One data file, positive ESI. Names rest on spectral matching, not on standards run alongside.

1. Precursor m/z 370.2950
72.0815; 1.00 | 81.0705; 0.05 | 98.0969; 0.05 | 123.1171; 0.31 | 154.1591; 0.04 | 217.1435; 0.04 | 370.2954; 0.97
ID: [M+H]+, C21H39NO4, COC(=O)CCCCCCCCC(=O)OC1CC(C)(C)N(C)C(C)(C)C1, Methyl 1,2,2,6,6-pentamethyl-4-piperidinyl sebacate [level 2]. Retention time: 2.5 min. Collision energy 30.
Fragment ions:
72.0815: C4H10N+
81.0705: C6H9+
98.0969: C6H12N+
123.1171: C9H15+
154.1591: C10H20N+
370.2954: precursor

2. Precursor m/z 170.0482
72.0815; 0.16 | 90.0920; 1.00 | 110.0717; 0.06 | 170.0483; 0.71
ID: Ion C4H12NO4S+, likely [M+H]+ of C4H11NO4S; structure open. Likely class: Organic sulfuric acids and derivatives. Retention time: 6.1 min. Collision energy 30.
Fragment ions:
72.0815: C4H10N+ (loss of H2O4S)
90.0920: C4H12NO+ (loss of SO3)
170.0483: precursor
Structure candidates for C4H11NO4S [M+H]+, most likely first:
[2-(dimethylamino)ethoxy]sulfonic acid, CN(C)CCOS(=O)(=O)O 0.07
2-(ethylamino)ethyl hydrogen sulfate, CCNCCOS(=O)(=O)O 0.05
none of these 0.88

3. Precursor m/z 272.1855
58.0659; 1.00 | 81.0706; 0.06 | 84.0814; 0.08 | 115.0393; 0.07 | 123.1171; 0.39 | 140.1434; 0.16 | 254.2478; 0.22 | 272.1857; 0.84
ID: Ion C14H26NO4+, likely [M+H]+ of C14H25NO4; structure open. Likely class: Fatty Acyls. Retention time: 4.2 min. Collision energy 30.
Fragment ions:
58.0659: C3H8N+
81.0706: C6H9+
84.0814: C5H10N+
115.0393: C5H7O3+
123.1171: C9H15+
140.1434: C9H18N+
272.1857: precursor
Structure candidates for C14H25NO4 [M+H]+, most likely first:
COC(=O)CCC(=O)OC1CC(C)(C)NC(C)(C)C1 0.25
CC1(C)CC(OC(=O)CCCC(=O)O)CC(C)(C)N1 0.23
CC(CC(=O)OC1CC(C)(C)NC(C)(C)C1)C(=O)O 0.04
none of these 0.48

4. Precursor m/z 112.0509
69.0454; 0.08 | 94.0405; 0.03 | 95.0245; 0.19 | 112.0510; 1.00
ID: Composition C4H6N3O+; not identified further. May be an in-source fragment. Retention time: 5.9 min. Collision energy 30.
Fragment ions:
69.0454: C3H5N2+ (loss of HNCO)
94.0405: C4H4N3+ (loss of H2O)
95.0245: C4H3N2O+ (loss of NH3)
112.0510: precursor

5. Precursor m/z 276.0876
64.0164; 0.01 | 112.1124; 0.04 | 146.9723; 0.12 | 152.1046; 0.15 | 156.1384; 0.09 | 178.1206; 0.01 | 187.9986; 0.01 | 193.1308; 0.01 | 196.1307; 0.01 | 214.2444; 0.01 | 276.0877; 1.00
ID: Not annotated. Retention time: 5.0 min. Collision energy 30.

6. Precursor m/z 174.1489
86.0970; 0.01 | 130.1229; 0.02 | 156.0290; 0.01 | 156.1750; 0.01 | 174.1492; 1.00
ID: Composition C9H20NO2+; not identified further. Retention time: 5.0 min. Collision energy 30.
Fragment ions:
86.0970: C5H12N+ (loss of C4H8O2)
130.1229: C7H16NO+ (loss of C2H4O)
174.1492: precursor

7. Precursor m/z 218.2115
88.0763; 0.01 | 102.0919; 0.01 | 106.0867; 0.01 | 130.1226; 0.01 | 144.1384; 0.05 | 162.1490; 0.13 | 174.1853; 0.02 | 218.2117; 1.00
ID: Composition C12H28NO2+; not identified further. Retention time: 5.9 min. Collision energy 30.
Fragment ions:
88.0763: C4H10NO+
102.0919: C5H12NO+
106.0867: C4H12NO2+
130.1226: C7H16NO+ (loss of C5H12O)
144.1384: C8H18NO+ (loss of C4H10O)
162.1490: C8H20NO2+ (loss of C4H8)
174.1853: C10H24NO+ (loss of C2H4O)
218.2117: precursor
Structure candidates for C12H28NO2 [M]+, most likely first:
dibutyl-bis(2-hydroxyethyl)azanium, CCCC[N+](CCO)(CCO)CCCC 0.30
none of these 0.70

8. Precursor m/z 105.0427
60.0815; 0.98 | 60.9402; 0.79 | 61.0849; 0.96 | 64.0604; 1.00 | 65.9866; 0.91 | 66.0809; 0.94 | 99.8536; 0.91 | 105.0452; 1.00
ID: Not annotated. Retention time: 6.0 min. Collision energy 30.

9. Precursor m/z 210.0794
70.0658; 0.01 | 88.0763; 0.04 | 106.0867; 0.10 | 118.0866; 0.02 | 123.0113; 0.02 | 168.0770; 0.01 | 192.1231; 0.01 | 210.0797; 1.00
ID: Ion formula probably C7H16NO4S+. Retention time: 6.6 min. Collision energy 30.
Fragment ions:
70.0658: C4H8N+
88.0763: C4H10NO+
106.0867: C4H12NO2+
118.0866: C5H12NO2+ (loss of C2H4O2S)
123.0113: C3H7O3S+ (loss of C4H9NO)
210.0797: precursor
Structure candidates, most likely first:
3-[bis(2-hydroxyethyl)amino]propane-1-sulfonic acid, O=S(=O)(O)CCCN(CCO)CCO as [M+H-H2O]+ 0.25
2-[bis(2-hydroxyethyl)amino]-3-sulfanylpropanoic acid, O=C(O)C(CS)N(CCO)CCO as [M+H]+ 0.09
none of these 0.66

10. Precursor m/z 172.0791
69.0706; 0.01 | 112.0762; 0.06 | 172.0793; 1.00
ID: Composition C8H14NOS+; not identified further. Retention time: 5.5 min. Collision energy 30.
Fragment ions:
69.0706: C5H9+
112.0762: C6H10NO+ (loss of C2H4S)
172.0793: precursor

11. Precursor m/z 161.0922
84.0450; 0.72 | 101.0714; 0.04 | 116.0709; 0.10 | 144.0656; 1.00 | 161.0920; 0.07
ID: Composition C6H13N2O3+; not identified further. Likely class: Carboxylic acids and derivatives. Retention time: 2.5 min. Collision energy 30.
Fragment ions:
84.0450: C4H6NO+ (loss of C2H7NO2)
101.0714: C4H9N2O+ (loss of C2H4O2)
116.0709: C5H10NO2+ (loss of CH3NO)
144.0656: C6H10NO3+ (loss of NH3)
161.0920: precursor

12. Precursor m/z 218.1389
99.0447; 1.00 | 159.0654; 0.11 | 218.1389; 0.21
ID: Composition C10H20NO4+; not identified further. Retention time: 6.6 min. Collision energy 30.
Fragment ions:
99.0447: C5H7O2+
159.0654: C7H11O4+ (loss of C3H9N)
218.1389: precursor
Structure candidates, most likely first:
[(2R)-2-acetyloxy-4-methoxy-4-oxobutyl]-trimethylazanium, COC(=O)CC(C[N+](C)(C)C)OC(C)=O as [M]+ 0.26
[(3S)-3-acetyloxy-4-carboxybutyl]-trimethylazanium, CC(=O)OC(CC[N+](C)(C)C)CC(=O)[O-] as [M]+ 0.08
none of these 0.66

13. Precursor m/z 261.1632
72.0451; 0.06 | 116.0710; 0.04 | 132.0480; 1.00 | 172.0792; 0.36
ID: C12H25N2O2S+ fits the precursor and fragments; [M+H]+ of C12H24N2O2S. Structure not assigned. Retention time: 6.6 min. Collision energy 30.
Fragment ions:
72.0451: C3H6NO+
116.0710: C5H10NO2+
132.0480: C5H10NOS+
172.0792: C8H14NOS+ (loss of C4H11NO)

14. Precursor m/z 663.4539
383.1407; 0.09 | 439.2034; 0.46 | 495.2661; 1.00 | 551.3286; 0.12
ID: Unassigned. Retention time: 4.3 min. Collision energy 30.

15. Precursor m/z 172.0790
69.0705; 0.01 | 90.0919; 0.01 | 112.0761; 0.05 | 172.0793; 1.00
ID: Composition C8H14NOS+; not identified further. Retention time: 6.5 min. Collision energy 30.
Fragment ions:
69.0705: C5H9+
90.0919: C4H12NO+ (loss of C4H2S)
112.0761: C6H10NO+ (loss of C2H4S)
172.0793: precursor

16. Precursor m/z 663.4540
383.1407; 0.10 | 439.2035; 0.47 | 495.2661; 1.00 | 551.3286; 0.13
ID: No confident match or formula. Retention time: 3.5 min. Collision energy 30.

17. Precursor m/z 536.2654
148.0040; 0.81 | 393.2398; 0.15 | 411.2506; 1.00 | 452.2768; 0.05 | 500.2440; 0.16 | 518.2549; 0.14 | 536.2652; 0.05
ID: [M+Na]+ of C26H43NO7S; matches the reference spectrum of C1CC2C3C(O)CC4CC(=O)CCC4(C)C3CC(O)C2(C)C1C(C)CCC(=O)NCCS(=O)(=O)O. Retention time: 3.0 min. Collision energy 30.

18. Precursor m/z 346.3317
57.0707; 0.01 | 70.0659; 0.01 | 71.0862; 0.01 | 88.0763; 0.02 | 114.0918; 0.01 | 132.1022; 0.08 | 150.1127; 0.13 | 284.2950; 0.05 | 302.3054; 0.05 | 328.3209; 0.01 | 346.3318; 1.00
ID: Ion C20H44NO3+, likely [M]+ of C20H44NO3; structure open. Likely class: Organonitrogen compounds. Retention time: 6.4 min. Collision energy 30.
Fragment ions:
57.0707: C4H9+
70.0659: C4H8N+
71.0862: C5H11+
88.0763: C4H10NO+
114.0918: C6H12NO+
132.1022: C6H14NO2+
150.1127: C6H16NO3+
284.2950: C18H38NO+ (loss of C2H6O2)
346.3318: precursor
Structure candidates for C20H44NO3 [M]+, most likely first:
tris(2-hydroxyethyl)-tetradecylazanium, CCCCCCCCCCCCCC[N+](CCO)(CCO)CCO 0.50
none of these 0.50

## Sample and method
Organism: Mus musculus
Mass spectrometer: Thermo Q Exactive HF-X Orbitrap
Treatment: fasting 18 h
Method: HILIC positive mode
Genotype: hepatic Pptc7 knockout
Material: Liver
Extract: acetonitrile/methanol/water 4/4/2
Title: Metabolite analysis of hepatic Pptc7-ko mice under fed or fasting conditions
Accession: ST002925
